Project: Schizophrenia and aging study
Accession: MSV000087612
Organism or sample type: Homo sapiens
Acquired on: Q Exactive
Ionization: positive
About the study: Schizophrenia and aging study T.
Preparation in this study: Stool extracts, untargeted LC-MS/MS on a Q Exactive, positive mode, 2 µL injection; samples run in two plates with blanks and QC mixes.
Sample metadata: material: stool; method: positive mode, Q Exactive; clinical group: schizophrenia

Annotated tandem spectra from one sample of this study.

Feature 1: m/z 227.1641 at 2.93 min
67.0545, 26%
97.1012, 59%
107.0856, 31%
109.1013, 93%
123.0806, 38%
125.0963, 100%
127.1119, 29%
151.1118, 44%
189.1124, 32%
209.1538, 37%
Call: Ion formula C13H23O3+; adduct and structure open. (p = 1.00).
Fragment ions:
  m/z 67.0545 C5H7+
  m/z 97.1012 C7H13+
  m/z 107.0856 C8H11+
  m/z 109.1013 C8H13+
  m/z 123.0806 C8H11O+
  m/z 125.0963 C8H13O+
  m/z 127.1119 C8H15O+
  m/z 151.1118 C10H15O+ (C3H8O2 lost)
  m/z 209.1538 C13H21O2+ (H2O lost)

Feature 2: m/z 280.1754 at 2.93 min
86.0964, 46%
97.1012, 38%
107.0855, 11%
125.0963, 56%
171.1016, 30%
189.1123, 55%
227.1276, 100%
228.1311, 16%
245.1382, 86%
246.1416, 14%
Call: Ion formula C12H26NO6+; adduct and structure open. (p = 1.00).
Fragment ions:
  m/z 97.1012 C7H13+
  m/z 107.0855 C8H11+
  m/z 125.0963 C8H13O+
  m/z 171.1016 C9H15O3+
  m/z 189.1123 C9H17O4+ (C3H9NO2 lost)
  m/z 227.1276 C12H19O4+ (2 H2O + NH3 lost)
  m/z 245.1382 C12H21O5+ (H2O + NH3 lost)

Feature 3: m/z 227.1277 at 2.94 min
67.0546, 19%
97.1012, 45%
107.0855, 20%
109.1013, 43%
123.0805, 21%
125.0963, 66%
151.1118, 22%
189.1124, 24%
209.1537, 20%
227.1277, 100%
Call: Ion formula C12H19O4+; adduct and structure open. May be an in-source fragment. (p = 0.99).
Fragment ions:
  m/z 67.0546 C5H7+
  m/z 97.1012 C7H13+
  m/z 107.0855 C8H11+
  m/z 109.1013 C8H13+
  m/z 123.0805 C8H11O+
  m/z 125.0963 C8H13O+
  m/z 151.1118 C10H15O+ (C2H4O3 lost)
  m/z 189.1124 C9H17O4+ (C3H2 lost)
  m/z 227.1277 precursor

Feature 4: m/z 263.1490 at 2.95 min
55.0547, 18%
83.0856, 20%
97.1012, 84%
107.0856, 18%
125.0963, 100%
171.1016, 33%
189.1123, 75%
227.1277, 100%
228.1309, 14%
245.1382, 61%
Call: [M+H]+ of C12H22O6. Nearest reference: MG 9:1;O2; the fit is partial.
Fragment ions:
  m/z 55.0547 C4H7+
  m/z 83.0856 C6H11+
  m/z 97.1012 C7H13+
  m/z 107.0856 C8H11+
  m/z 125.0963 C8H13O+
  m/z 171.1016 C9H15O3+ (C3H8O3 lost)
  m/z 189.1123 C9H17O4+ (C3H6O2 lost)
  m/z 227.1277 C12H19O4+ (2 H2O lost)
  m/z 245.1382 C12H21O5+ (H2O lost)

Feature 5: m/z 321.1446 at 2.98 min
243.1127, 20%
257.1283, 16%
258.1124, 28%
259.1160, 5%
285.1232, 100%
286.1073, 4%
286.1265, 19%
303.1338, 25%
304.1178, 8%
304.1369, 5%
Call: C16H21N2O5+; most likely C16H20N2O5 as [M+H]+. No structure assigned. (p = 0.90).
Fragment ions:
  m/z 243.1127 C14H15N2O2+ (C2H6O3 lost)
  m/z 257.1283 C15H17N2O2+ (CH2O2 + H2O lost)
  m/z 258.1124 C15H16NO3+ (CH5NO2 lost)
  m/z 285.1232 C16H17N2O3+ (2 H2O lost)
  m/z 286.1073 C16H16NO4+ (H2O + NH3 lost)
  m/z 303.1338 C16H19N2O4+ (H2O lost)
  m/z 304.1178 C16H18NO5+ (NH3 lost)

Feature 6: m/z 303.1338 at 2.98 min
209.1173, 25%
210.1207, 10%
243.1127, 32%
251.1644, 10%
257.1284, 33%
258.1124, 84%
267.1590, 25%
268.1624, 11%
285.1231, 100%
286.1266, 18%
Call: Ion formula C16H19N2O4+; adduct and structure open. (p = 0.99).
Fragment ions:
  m/z 209.1173 C12H17O3+ (C4H2N2O lost)
  m/z 243.1127 C14H15N2O2+ (C2H4O2 lost)
  m/z 257.1284 C15H17N2O2+ (CH2O2 lost)
  m/z 258.1124 C15H16NO3+ (CH3NO lost)
  m/z 285.1231 C16H17N2O3+ (H2O lost)

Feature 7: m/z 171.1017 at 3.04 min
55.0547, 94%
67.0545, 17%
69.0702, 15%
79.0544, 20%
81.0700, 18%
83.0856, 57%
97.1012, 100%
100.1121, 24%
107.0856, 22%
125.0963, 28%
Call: Ion formula C9H15O3+; adduct and structure open. Class: Lactones. (p = 1.00).
Fragment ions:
  m/z 55.0547 C4H7+
  m/z 67.0545 C5H7+
  m/z 69.0702 C5H9+
  m/z 79.0544 C6H7+ (C3H8O3 lost)
  m/z 81.0700 C6H9+ (C3H6O3 lost)
  m/z 83.0856 C6H11+ (C3H4O3 lost)
  m/z 97.1012 C7H13+ (C2H2O3 lost)
  m/z 107.0856 C8H11+ (CH2O2 + H2O lost)
  m/z 125.0963 C8H13O+ (CH2O2 lost)

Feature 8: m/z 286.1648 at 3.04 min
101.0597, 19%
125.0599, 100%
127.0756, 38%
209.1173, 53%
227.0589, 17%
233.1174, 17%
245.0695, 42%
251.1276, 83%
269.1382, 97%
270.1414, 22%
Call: C14H24NO5+; most likely C14H20O5 as [M+NH4]+. No structure assigned. (p = 0.96).
Fragment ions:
  m/z 101.0597 C5H9O2+
  m/z 125.0599 C7H9O2+
  m/z 127.0756 C7H11O2+
  m/z 209.1173 C12H17O3+ (C2H7NO2 lost)
  m/z 233.1174 C14H17O3+ (2 H2O + NH3 lost)
  m/z 251.1276 C14H19O4+ (H2O + NH3 lost)
  m/z 269.1382 C14H21O5+ (NH3 lost)
Ranked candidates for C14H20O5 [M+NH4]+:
  CC1(C2CCC(C3(C)CCC(=O)O3)O2)CCC(=O)O1: 0.47
  not listed: 0.53

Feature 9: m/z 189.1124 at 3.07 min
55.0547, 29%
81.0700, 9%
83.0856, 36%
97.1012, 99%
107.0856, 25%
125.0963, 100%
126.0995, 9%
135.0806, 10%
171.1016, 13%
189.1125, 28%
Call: C9H16O4, seen as [M+H]+. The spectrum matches Azelaic acid, O=C(O)CCCCCCCC(=O)O (MSI level 2).
Fragment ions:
  m/z 55.0547 C4H7+
  m/z 81.0700 C6H9+
  m/z 83.0856 C6H11+
  m/z 97.1012 C7H13+ (C2H4O4 lost)
  m/z 107.0856 C8H11+ (CH6O4 lost)
  m/z 125.0963 C8H13O+ (CH2O2 + H2O lost)
  m/z 135.0806 C9H11O+ (3 H2O lost)
  m/z 171.1016 C9H15O3+ (H2O lost)
  m/z 189.1125 precursor

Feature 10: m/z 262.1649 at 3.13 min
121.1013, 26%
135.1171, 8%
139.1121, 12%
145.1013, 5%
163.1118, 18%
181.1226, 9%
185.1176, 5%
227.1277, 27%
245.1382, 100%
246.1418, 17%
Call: Ion formula C12H24NO5+; adduct and structure open. (p = 1.00).
Fragment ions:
  m/z 121.1013 C9H13+
  m/z 135.1171 C10H15+
  m/z 139.1121 C9H15O+
  m/z 145.1013 C11H13+
  m/z 163.1118 C11H15O+ (CH9NO4 lost)
  m/z 181.1226 C11H17O2+ (CH7NO3 lost)
  m/z 185.1176 C10H17O3+ (C2H7NO2 lost)
  m/z 227.1277 C12H19O4+ (H2O + NH3 lost)
  m/z 245.1382 C12H21O5+ (NH3 lost)

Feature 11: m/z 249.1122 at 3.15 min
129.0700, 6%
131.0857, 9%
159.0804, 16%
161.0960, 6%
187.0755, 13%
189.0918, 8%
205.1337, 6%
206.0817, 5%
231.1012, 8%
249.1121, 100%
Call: Ion formula C14H17O4+; adduct and structure open. (p = 1.00).
Fragment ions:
  m/z 129.0700 C10H9+
  m/z 131.0857 C10H11+
  m/z 159.0804 C11H11O+ (C3H6O3 lost)
  m/z 161.0960 C11H13O+ (C3H4O3 lost)
  m/z 187.0755 C12H11O2+ (C2H6O2 lost)
  m/z 189.0918 C12H13O2+ (C2H4O2 lost)
  m/z 231.1012 C14H15O3+ (H2O lost)
  m/z 249.1121 precursor

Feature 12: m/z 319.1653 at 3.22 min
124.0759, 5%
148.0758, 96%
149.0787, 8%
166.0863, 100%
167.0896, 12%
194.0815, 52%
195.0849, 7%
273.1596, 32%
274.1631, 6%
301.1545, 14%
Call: C17H23N2O4+; most likely C17H22N2O4 as [M+H]+. No structure assigned. (p = 0.96).
Fragment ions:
  m/z 124.0759 C7H10NO+
  m/z 148.0758 C9H10NO+
  m/z 166.0863 C9H12NO2+
  m/z 194.0815 C10H12NO3+
  m/z 273.1596 C16H21N2O2+ (CH2O2 lost)
  m/z 301.1545 C17H21N2O3+ (H2O lost)
